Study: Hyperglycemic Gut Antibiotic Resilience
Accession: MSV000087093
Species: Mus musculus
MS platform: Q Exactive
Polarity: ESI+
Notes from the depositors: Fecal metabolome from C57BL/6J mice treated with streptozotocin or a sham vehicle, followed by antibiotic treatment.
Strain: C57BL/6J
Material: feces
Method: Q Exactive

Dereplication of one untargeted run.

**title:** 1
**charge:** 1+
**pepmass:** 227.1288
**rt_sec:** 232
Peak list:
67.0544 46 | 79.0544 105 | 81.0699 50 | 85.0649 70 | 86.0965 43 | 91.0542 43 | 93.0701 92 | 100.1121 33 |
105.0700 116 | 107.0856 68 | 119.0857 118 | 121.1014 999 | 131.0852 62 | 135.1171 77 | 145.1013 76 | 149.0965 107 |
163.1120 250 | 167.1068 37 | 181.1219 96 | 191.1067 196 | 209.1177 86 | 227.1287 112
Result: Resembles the [M+H]+ spectrum of 2-Methyl-3-methoxy-4-phenylbutyric acid (COC(Cc1ccccc1)C(C)C(=O)O, m/z 209.1172); the precursor differs by +H2O. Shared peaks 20, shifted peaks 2. That gives C12H19O4+. Probably water added: a hydrated form, or a less dehydrated ion of the same compound; the site is not known. The formula is firmer than the structure.
Peak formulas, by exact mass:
  227.1287 = C12H19O4+ precursor
  209.1177 = C12H17O3+ (H2O lost)
  191.1067 = C12H15O2+ (2 H2O lost)
  181.1219 = C11H17O2+ (CH2O2 lost)
  167.1068 = C10H15O2+ (C2H4O2 lost)
  163.1120 = C11H15O+ (CH2O2 + H2O lost)
  149.0965 = C10H13O+ (C2H6O3 lost)
  145.1013 = C11H13+ (CH6O4 lost)
  135.1171 = C10H15+ (C2H4O4 lost)
  131.0852 = C10H11+ (C2H8O4 lost)
  121.1014 = C9H13+
  119.0857 = C9H11+
  107.0856 = C8H11+
  105.0700 = C8H9+
  93.0701 = C7H9+
  91.0542 = C7H7+
  85.0649 = C5H9O+
  81.0699 = C6H9+
  79.0544 = C6H7+
  67.0544 = C5H7+

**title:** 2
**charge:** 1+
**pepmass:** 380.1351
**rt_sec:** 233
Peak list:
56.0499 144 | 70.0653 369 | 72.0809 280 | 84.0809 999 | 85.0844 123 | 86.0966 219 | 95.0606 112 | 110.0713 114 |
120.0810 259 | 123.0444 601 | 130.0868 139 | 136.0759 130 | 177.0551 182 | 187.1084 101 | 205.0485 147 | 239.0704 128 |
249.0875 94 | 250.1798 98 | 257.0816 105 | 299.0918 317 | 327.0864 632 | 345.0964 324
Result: The ion is C18H22NO8+.
Peak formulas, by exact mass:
  345.0964 = C18H17O7+ (H2O + NH3 lost)
  327.0864 = C18H15O6+ (2 H2O + NH3 lost)
  299.0918 = C17H15O5+ (CH7NO3 lost)
  257.0816 = C15H13O4+
  239.0704 = C15H11O3+
  177.0551 = C10H9O3+
  123.0444 = C7H7O2+

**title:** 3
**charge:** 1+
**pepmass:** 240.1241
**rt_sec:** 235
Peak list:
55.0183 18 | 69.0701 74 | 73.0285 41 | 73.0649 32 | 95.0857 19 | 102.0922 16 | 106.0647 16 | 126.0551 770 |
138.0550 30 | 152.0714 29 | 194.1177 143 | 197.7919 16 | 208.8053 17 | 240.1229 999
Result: Ion C12H18NO4+, likely [M+H]+ of C12H17NO4; structure open. Class: Carboxylic acids and derivatives.
Ranked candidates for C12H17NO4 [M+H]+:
  Cc1cc(O)cc(=O)n1C(CC(C)C)C(=O)O: 6%
  Cc1c(O)c(=O)ccn1C(CC(C)C)C(=O)O: 4%
  something else: 90%
Peak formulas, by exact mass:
  240.1229 = C12H18NO4+ precursor
  194.1177 = C11H16NO2+ (CH2O2 lost)
  126.0551 = C6H8NO2+
  73.0649 = C4H9O+
  73.0285 = C3H5O2+
  69.0701 = C5H9+

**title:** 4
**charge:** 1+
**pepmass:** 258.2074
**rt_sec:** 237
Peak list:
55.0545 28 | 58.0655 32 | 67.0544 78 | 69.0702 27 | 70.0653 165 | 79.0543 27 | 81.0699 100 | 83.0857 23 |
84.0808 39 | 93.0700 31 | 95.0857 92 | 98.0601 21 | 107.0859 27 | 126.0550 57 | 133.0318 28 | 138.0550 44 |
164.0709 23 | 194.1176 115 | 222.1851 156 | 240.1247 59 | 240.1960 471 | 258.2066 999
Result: Ion C14H28NO3+, likely [M+H]+ of C14H27NO3; structure open.
Ranked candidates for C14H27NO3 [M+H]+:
  CC1NC(CCCCCCCC(=O)O)CCC1O: 19%
  something else: 81%
Peak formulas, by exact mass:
  258.2066 = C14H28NO3+ precursor
  240.1960 = C14H26NO2+ (H2O lost)
  222.1851 = C14H24NO+ (2 H2O lost)
  126.0550 = C6H8NO2+
  107.0859 = C8H11+
  98.0601 = C5H8NO+
  95.0857 = C7H11+
  93.0700 = C7H9+
  84.0808 = C5H10N+
  83.0857 = C6H11+
  81.0699 = C6H9+
  79.0543 = C6H7+
  70.0653 = C4H8N+
  69.0702 = C5H9+
  67.0544 = C5H7+
  58.0655 = C3H8N+
  55.0545 = C4H7+

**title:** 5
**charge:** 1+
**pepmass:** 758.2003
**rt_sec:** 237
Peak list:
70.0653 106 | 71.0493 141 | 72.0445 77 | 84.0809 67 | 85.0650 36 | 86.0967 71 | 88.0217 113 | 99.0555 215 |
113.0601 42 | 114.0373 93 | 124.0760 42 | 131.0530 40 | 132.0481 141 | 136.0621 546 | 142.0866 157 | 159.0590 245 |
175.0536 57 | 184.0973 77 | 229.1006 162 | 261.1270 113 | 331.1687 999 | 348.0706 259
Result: The ion is C25H42N7O14P2S+. Class: Fatty Acyls.
Peak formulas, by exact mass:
  159.0590 = C6H11N2OS+
  142.0866 = C7H12NO2+
  136.0621 = C5H6N5+
  132.0481 = C5H10NOS+
  124.0760 = C7H10NO+
  114.0373 = C5H8NS+
  113.0601 = C6H9O2+
  99.0555 = C4H7N2O+
  88.0217 = C3H6NS+
  86.0967 = C5H12N+
  84.0809 = C5H10N+
  72.0445 = C3H6NO+
  71.0493 = C4H7O+
  70.0653 = C4H8N+
